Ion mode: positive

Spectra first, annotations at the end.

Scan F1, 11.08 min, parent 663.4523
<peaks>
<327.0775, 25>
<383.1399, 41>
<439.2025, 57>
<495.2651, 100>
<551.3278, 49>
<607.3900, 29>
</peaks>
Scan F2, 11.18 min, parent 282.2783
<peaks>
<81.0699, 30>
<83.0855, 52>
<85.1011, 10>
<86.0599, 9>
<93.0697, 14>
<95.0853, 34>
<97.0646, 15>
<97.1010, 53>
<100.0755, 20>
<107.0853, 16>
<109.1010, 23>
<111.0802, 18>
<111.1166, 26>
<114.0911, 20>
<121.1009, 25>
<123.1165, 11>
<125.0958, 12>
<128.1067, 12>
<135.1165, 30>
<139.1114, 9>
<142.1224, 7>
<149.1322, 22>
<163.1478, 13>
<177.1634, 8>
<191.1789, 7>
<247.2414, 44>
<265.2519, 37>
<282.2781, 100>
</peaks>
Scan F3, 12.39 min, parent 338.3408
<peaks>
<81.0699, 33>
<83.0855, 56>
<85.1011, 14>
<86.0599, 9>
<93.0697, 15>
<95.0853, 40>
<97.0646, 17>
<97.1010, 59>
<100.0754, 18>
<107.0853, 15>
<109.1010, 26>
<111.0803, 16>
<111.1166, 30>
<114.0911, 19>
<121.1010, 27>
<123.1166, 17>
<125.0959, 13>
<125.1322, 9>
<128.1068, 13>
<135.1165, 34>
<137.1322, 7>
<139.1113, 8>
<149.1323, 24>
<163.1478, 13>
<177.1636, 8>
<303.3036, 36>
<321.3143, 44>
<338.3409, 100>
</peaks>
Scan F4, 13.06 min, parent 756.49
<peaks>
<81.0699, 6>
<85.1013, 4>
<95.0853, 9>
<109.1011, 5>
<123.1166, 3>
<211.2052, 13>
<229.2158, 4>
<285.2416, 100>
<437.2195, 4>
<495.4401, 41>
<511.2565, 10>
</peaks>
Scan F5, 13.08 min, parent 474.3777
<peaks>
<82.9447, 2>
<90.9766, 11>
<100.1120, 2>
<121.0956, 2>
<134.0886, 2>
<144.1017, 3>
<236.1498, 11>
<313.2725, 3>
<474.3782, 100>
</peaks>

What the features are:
F1 (663.4523): Tris(2,4-di-tert-butylphenyl)phosphate, C42H63O4P, [M+H]+, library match (level 2). SMILES c1cc(C(C)(C)C)cc(C(C)(C)C)c1OP(=O)(Oc1ccc(C(C)(C)C)cc1C(C)(C)C)Oc1ccc(C(C)(C)C)cc1C(C)(C)C. Compound class: Organic phosphoric acids and derivatives.
Assigned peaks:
- 383.1399 C22H24O4P+
- 439.2025 C26H32O4P+
- 495.2651 C30H40O4P+
- 551.3278 C34H48O4P+
- 607.3900 C38H56O4P+
F2 (282.2783): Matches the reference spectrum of FA 18:1 amide: C18H35NO, ion [M+H]+. The chain is known only by its carbons and double bonds. (fatty acid amide).
Assigned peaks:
- 81.0699 C6H9+
- 83.0855 C6H11+
- 85.1011 C6H13+
- 86.0599 C4H8NO+
- 93.0697 C7H9+
- 95.0853 C7H11+
- 97.0646 C6H9O+
- 97.1010 C7H13+
- 100.0755 C5H10NO+
- 107.0853 C8H11+
- 109.1010 C8H13+
- 111.0802 C7H11O+
- 111.1166 C8H15+
- 114.0911 C6H12NO+
- 121.1009 C9H13+
- 123.1165 C9H15+
- 125.0958 C8H13O+
- 128.1067 C7H14NO+
- 135.1165 C10H15+
- 139.1114 C9H15O+
- 142.1224 C8H16NO+
- 149.1322 C11H17+
- 247.2414 C18H31+
- 265.2519 C18H33O+
- 282.2781 C18H36NO+ (precursor)
F3 (338.3408): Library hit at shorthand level: FA 22:1 amide | C22H43NO | [M+H]+. The chain is known only by its carbons and double bonds. Class: fatty acid amide.
Assigned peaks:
- 81.0699 C6H9+
- 83.0855 C6H11+
- 85.1011 C6H13+
- 86.0599 C4H8NO+
- 93.0697 C7H9+
- 95.0853 C7H11+
- 97.0646 C6H9O+
- 97.1010 C7H13+
- 100.0754 C5H10NO+
- 107.0853 C8H11+
- 109.1010 C8H13+
- 111.0803 C7H11O+
- 111.1166 C8H15+
- 114.0911 C6H12NO+
- 121.1010 C9H13+
- 123.1166 C9H15+
- 125.0959 C8H13O+
- 125.1322 C9H17+
- 128.1068 C7H14NO+
- 135.1165 C10H15+
- 137.1322 C10H17+
- 139.1113 C9H15O+
- 149.1323 C11H17+
- 163.1478 C12H19+
- 177.1636 C13H21+
- 303.3036 C22H39+
- 321.3143 C22H41O+
- 338.3409 C22H44NO+ (precursor)
F4 (756.4900): Lipid: SQDG 14:0_14:0 (C37H70O12S, [M+NH4]+). The spectrum gives chain length, not branching or attachment site.
Assigned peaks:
- 81.0699 C6H9+
- 95.0853 C7H11+
- 109.1011 C8H13+
- 211.2052 C14H27O+
- 229.2158 C14H29O2+
- 285.2416 C17H33O3+
- 495.4401 C31H59O4+
- 511.2565 C23H43O10S+
F5 (474.3777): Lipid: LDGTS 16:0 (C26H51NO6, [M+H]+).
Assigned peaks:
- 100.1120 C6H14N+
- 144.1017 C7H14NO2+
- 236.1498 C10H22NO5+
- 313.2725 C19H37O3+
- 474.3782 C26H52NO6+ (precursor)
